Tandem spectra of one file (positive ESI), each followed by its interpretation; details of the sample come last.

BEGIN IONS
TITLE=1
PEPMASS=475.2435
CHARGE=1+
160.0742 100 C10H10NO+
115.0523 29
132.0800 13 C9H10N+
156.1361 9
133.0801 8
161.0778 8
117.0567 8
134.0917 7
108.0806 6 C7H10N+
148.0730 6
184.0724 5
142.0697 5
136.1095 5
146.0558 5
143.0644 5
159.0639 4 C7H11O4+
196.0746 4 C13H10NO+
END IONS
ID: Ion formula C25H35N2O7+; adduct and structure open. Likely class: Indoles and derivatives. RT = 672 s

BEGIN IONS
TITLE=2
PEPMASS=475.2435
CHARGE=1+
115.0541 100 C9H7+
160.0742 60 C10H10NO+
132.0792 37
117.0585 32
130.0618 20
133.0457 18
116.0509 18
142.0639 17 C10H8N+
185.0758 15 C4H13N2O6+
159.0618 15
148.0703 14
168.0722 14
131.0730 13 C9H9N+•
172.0697 13
184.0733 13 C9H12O4+•
106.0633 12
105.0695 12 C8H9+
119.0675 10
225.1044 9
194.0911 8
122.0905 8
197.0848 8
146.0569 8
107.0809 8 C3H11N2O2+
129.0659 8 C5H9N2O2+
171.0615 7 C3H11N2O6+
170.0540 7
161.0766 7
END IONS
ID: Ion formula C25H35N2O7+; adduct and structure open. RT = 676 s

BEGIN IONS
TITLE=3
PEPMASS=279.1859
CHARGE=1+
122.0961 100 C8H12N+
120.0809 78 C8H10N+
107.0726 52 C7H9N+•
129.0690 29 C10H9+
121.0848 26
156.0806 19 C11H10N+
123.0991 15
108.0793 8
155.0722 8
128.0611 8
130.0661 7
144.0792 6
218.0951 6
134.0962 6 C9H12N+
204.0833 5
168.0812 4
167.0719 4
205.0880 4
END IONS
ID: Likely formula C19H22N2 ([M+H]+, ion C19H23N2+). RT = 809 s.
Structure candidates for C19H22N2 [M+H]+, most likely first: 15% sarpagan, CC=C1CN2C3CC1C(C)C2Cc1c3[nH]c2ccccc12 | 5% CCC1=CC2CC3c4[nH]c5ccccc5c4CCN(C2)C13 | 3% Pericine, C=C1c2[nH]c3ccccc3c2CCN2CCC1C(=CC)C2 | 77% other

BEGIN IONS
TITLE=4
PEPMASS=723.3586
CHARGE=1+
122.0956 100 C8H12N+
338.1930 60 C22H28NS+
337.1899 41
182.1152 36 C8H14N4O+•
180.0995 29
223.1339 26
179.0900 24 C7H15O5+
222.1234 21 C11H16N3O2+
123.0984 21
339.1986 18
181.1069 17
156.0797 15 C11H10N+
224.1391 14 C11H18N3O2+
306.1638 12 C18H26O2S+•
280.1867 10
195.1078 10 C5H15N4O4+
279.1833 10 C11H27N4O2S+
206.1178 9 C12H16NO2+
193.1030 9 C12H17S+
183.1168 8
144.0774 8
292.1430 8 C18H18N3O+
207.1172 8
194.1021 7 C7H16NO5+
178.0858 7 C10H12NO2+
145.0857 7 C7H13O3+
324.1801 6 C17H26NO5+
146.0946 6
END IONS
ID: Ion formula C42H51N4O5S+; adduct and structure open. RT = 810 s

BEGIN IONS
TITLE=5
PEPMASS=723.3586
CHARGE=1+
122.0967 100 C8H12N+
338.1946 42 C18H28NO5+
337.1921 36 C18H29N2O2S+
180.1007 33 C10H14NO2+
182.1124 29 C5H16N3O4+
223.1355 28 C10H23O3S+
123.0997 26
339.1974 18
156.0803 18 C11H10N+
179.0923 17 C8H11N4O+
181.1069 16
208.1117 15
224.1382 15 C11H18N3O2+
130.0639 13 C9H8N+
279.1870 12 C16H27N2S+
221.1180 11
209.1124 11 C7H17N2O5+
280.1881 11 C14H24N4O2+•
222.1257 10 C8H20N3O2S+
194.1129 10 C6H16N3O4+
107.0713 9
193.1090 9
206.1115 9
135.1012 8 C6H15O3+
195.1183 8
220.1101 8 C8H18N3O2S+
295.1614 7
207.1241 7 C10H15N4O+
END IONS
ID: Ion formula C42H51N4O5S+; adduct and structure open. RT = 815 s

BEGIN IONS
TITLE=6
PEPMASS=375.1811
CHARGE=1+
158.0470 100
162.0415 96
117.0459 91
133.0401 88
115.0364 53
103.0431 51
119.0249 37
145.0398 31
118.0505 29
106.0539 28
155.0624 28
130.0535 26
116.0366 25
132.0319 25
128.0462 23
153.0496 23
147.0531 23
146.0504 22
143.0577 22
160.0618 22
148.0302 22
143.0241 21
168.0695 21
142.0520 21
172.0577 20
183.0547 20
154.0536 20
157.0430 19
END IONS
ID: Not annotated. RT = 823 s

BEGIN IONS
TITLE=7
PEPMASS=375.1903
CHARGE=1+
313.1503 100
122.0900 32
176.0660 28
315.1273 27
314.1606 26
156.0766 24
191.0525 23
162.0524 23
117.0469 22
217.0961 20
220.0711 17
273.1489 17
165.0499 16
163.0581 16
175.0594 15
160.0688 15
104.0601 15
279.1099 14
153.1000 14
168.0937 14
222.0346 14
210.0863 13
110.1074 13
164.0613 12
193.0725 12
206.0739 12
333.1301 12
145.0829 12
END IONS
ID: Not annotated. RT = 840 s

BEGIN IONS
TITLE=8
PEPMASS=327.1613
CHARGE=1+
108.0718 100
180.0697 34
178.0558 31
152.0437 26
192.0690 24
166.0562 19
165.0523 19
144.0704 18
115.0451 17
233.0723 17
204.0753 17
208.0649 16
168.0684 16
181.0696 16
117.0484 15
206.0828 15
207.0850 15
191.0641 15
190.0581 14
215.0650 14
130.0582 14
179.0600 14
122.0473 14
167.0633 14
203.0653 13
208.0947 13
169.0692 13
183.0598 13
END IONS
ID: No confident match or formula. RT = 900 s

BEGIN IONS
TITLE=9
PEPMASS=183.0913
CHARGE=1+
115.0542 100 C9H7+
183.0912 27 C12H11N2+ precursor
116.0565 15
168.0673 10 C11H8N2+•
142.0633 6
140.0491 5 C10H6N+
141.0556 5
END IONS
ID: [M+H]+ of C12H10N2: Harman, Cc1nccc2c1[nH]c1ccccc12. Likely class: Harmala alkaloids. RT = 904 s.
Structure candidates for C12H10N2 [M+H]+, most likely first: 92% Harman, Cc1nccc2c1[nH]c1ccccc12 | 8% other

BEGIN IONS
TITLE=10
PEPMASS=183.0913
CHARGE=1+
115.0539 100 C9H7+
116.0558 16
140.0489 15 C10H6N+
114.0450 13 C9H6+•
113.0384 9 C9H5+
154.0643 8 C11H8N+
128.0567 8
141.0554 7
127.0536 7 C10H7+
END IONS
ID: Likely formula C12H10N2 ([M+H]+, ion C12H11N2+). RT = 904 s.
Structure candidates for C12H10N2 [M+H]+, most likely first: 47% Harman, Cc1nccc2c1[nH]c1ccccc12 | 53% other

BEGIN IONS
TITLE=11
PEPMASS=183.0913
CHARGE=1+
115.0535 100 C9H7+
113.0379 91 C9H5+
114.0432 55
140.0483 43 C10H6N+
127.0532 41 C10H7+
101.0380 29 C8H5+
126.0456 23 C10H6+•
128.0551 23
102.0456 19 C8H6+•
116.0556 14
154.0633 11
141.0533 11
153.0567 5
103.0508 5
125.0390 4
139.0472 4
117.0552 4
END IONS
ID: Likely formula C12H10N2 ([M+H]+, ion C12H11N2+). RT = 905 s.
Structure candidates for C12H10N2 [M+H]+, most likely first: 47% Harman, Cc1nccc2c1[nH]c1ccccc12 | 53% other

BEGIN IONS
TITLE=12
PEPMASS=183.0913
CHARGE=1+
115.0537 100 C9H7+
183.0906 30 C12H11N2+ precursor
116.0561 15
168.0674 10 C11H8N2+•
142.0641 7 C10H8N+
140.0488 6 C10H6N+
141.0555 5
154.0641 4 C11H8N+
END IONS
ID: [M+H]+ of C12H10N2: Harman, Cc1nccc2c1[nH]c1ccccc12. Likely class: Harmala alkaloids. RT = 909 s.
Structure candidates for C12H10N2 [M+H]+, most likely first: 92% Harman, Cc1nccc2c1[nH]c1ccccc12 | 8% other

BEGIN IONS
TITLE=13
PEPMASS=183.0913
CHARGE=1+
115.0533 100 C9H7+
140.0488 16 C10H6N+
116.0558 15
114.0443 14
141.0547 9
113.0374 8 C9H5+
154.0648 8 C11H8N+
127.0533 8 C10H7+
128.0572 8
END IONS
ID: Likely formula C12H10N2 ([M+H]+, ion C12H11N2+). RT = 910 s.
Structure candidates for C12H10N2 [M+H]+, most likely first: 47% Harman, Cc1nccc2c1[nH]c1ccccc12 | 53% other

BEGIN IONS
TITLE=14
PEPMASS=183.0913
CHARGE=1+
115.0530 100 C9H7+
113.0381 90 C9H5+
114.0423 54
140.0484 47 C10H6N+
127.0532 44 C10H7+
128.0538 33
101.0383 28 C8H5+
102.0444 24
126.0456 20 C10H6+•
116.0558 20
141.0530 13
154.0633 11
103.0506 6
138.0355 6
153.0545 6
100.0275 5
152.0499 4 C11H6N+
125.0366 4
END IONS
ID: Likely formula C12H10N2 ([M+H]+, ion C12H11N2+). RT = 910 s.
Structure candidates for C12H10N2 [M+H]+, most likely first: 47% Harman, Cc1nccc2c1[nH]c1ccccc12 | 53% other

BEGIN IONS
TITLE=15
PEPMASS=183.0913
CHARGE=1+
115.0532 100 C9H7+
183.0905 29 C12H11N2+ precursor
116.0559 16
168.0669 10 C11H8N2+•
140.0488 6 C10H6N+
142.0641 6 C10H8N+
141.0553 6
END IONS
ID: [M+H]+ of C12H10N2: Harman, Cc1nccc2c1[nH]c1ccccc12. Likely class: Harmala alkaloids. RT = 914 s.
Structure candidates for C12H10N2 [M+H]+, most likely first: 91% Harman, Cc1nccc2c1[nH]c1ccccc12 | 9% other

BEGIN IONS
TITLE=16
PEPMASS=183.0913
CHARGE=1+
115.0533 100 C9H7+
140.0486 18 C10H6N+
114.0439 14
116.0550 14
128.0576 10
113.0376 10 C9H5+
127.0523 8
141.0555 8
154.0640 7 C11H8N+
181.0757 5
END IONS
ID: Likely formula C12H10N2 ([M+H]+, ion C12H11N2+). RT = 915 s.
Structure candidates for C12H10N2 [M+H]+, most likely first: 47% Harman, Cc1nccc2c1[nH]c1ccccc12 | 53% other

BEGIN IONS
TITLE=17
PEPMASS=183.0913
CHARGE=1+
115.0536 100 C9H7+
114.0449 17
140.0494 15 C10H6N+
116.0558 14
127.0532 12 C10H7+
141.0552 10
128.0553 10
154.0646 9 C11H8N+
113.0392 9
168.0673 4
END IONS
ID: Likely formula C12H10N2 ([M+H]+, ion C12H11N2+). RT = 921 s.
Structure candidates for C12H10N2 [M+H]+, most likely first: 47% Harman, Cc1nccc2c1[nH]c1ccccc12 | 53% other

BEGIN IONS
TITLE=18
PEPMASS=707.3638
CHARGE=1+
337.1906 100 C21H25N2O2+ (piece *C1CC2C(=CC)CN(C)C(Cc3c1[nH]c1ccccc31)C2C(=O)OC)
338.1938 76 C16H26N4O4+•
222.1272 35
180.1010 35 C10H14NO2+
156.0792 34
339.1961 17
122.0973 17
223.1304 16
194.1023 15
246.1274 14 C18H16N+
306.1568 13 C16H22N2O4+•
130.0650 12 C9H8N+ indolylmethyl (quinolinium)
206.1174 12 C12H16NO2+
157.0838 12
144.0810 11 C10H10N+
247.1295 11
305.1641 11
207.1096 10
181.1028 10
182.1157 10
274.1222 9 C19H16NO+
170.0964 8 C12H12N+
131.0708 8 C6H11O3+
307.1483 8
150.0916 8 C9H12NO+
145.0841 7
254.1160 6
232.1098 6 C9H18N3O2S+
END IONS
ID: [M+H]+ of Theionbrunonine A (C42H50N4O4S); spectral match. CC=C1CN(C)C2Cc3c([nH]c4ccccc34)C(SC3CC4C(=CC)CN(C)C(Cc5c3[nH]c3ccccc53)C4C(=O)OC)CC1C2C(=O)OC Stereochemistry is not determined. Class: Alkaloids and derivatives > Vobasan alkaloids. RT = 924 s

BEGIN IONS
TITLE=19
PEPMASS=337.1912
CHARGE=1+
122.0964 100 C8H12N+
130.0655 77 C9H8N+
217.0885 69 C16H11N+•
218.0952 57 C16H12N+
204.0806 56 C15H10N+
205.0880 52 C15H11N+•
206.0965 51 C15H12N+
167.0734 51
231.1036 47 C17H13N+•
156.0804 45 C11H10N+
180.0914 44
194.0949 44 C14H12N+
168.0803 40 C12H10N+
232.1101 39
220.1104 38 C16H14N+
129.0696 38 C10H9+
207.1031 30 C15H13N+•
144.0805 29 C10H10N+
192.0818 27
246.1264 27 C18H16N+
230.0956 26
193.0879 26 C14H11N+•
219.1018 26
120.0807 25 C8H10N+
131.0723 22 C9H9N+•
221.1176 22
128.0597 18
191.0719 18 C14H9N+•
END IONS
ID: Ion formula C21H25N2O2+; adduct and structure open. RT = 931 s

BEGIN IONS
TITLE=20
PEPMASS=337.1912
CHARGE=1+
204.0807 100 C15H10N+
217.0882 89 C16H11N+•
167.0734 79
130.0658 65
205.0868 52
218.0951 51 C16H12N+
230.0968 51
180.0812 46
128.0594 44
206.0955 44 C15H12N+
122.0959 42 C8H12N+
191.0734 40
129.0687 36 C10H9+
192.0802 35 C14H10N+
168.0796 31
107.0730 31 C7H9N+•
120.0804 30 C8H10N+
154.0653 30 C11H8N+
115.0543 29 C9H7+
231.1021 28
216.0811 28
193.0879 27 C14H11N+•
166.0664 27
194.0954 24 C14H12N+
165.0717 20
178.0758 19
127.0545 19 C10H7+
207.1014 16
END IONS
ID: Ion formula C21H25N2O2+; adduct and structure open. RT = 931 s

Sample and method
Source: Mostuea brunonis
Mass spectrometer: Agilent 6530 QTOF
Study design: Alkaloid extract of Mostuea brunonis stems was profiled by LC-MS to characterize its alkaloids, including sarpagane-type.
Preparation in this study: Stem alkaloid extract analysed on an Agilent 6530 QTOF.
Extract: alkaloid extract
Method: Agilent 6530 QTOF
Material: stem
Dataset: Mostuea brunonis stem alkaloid extract
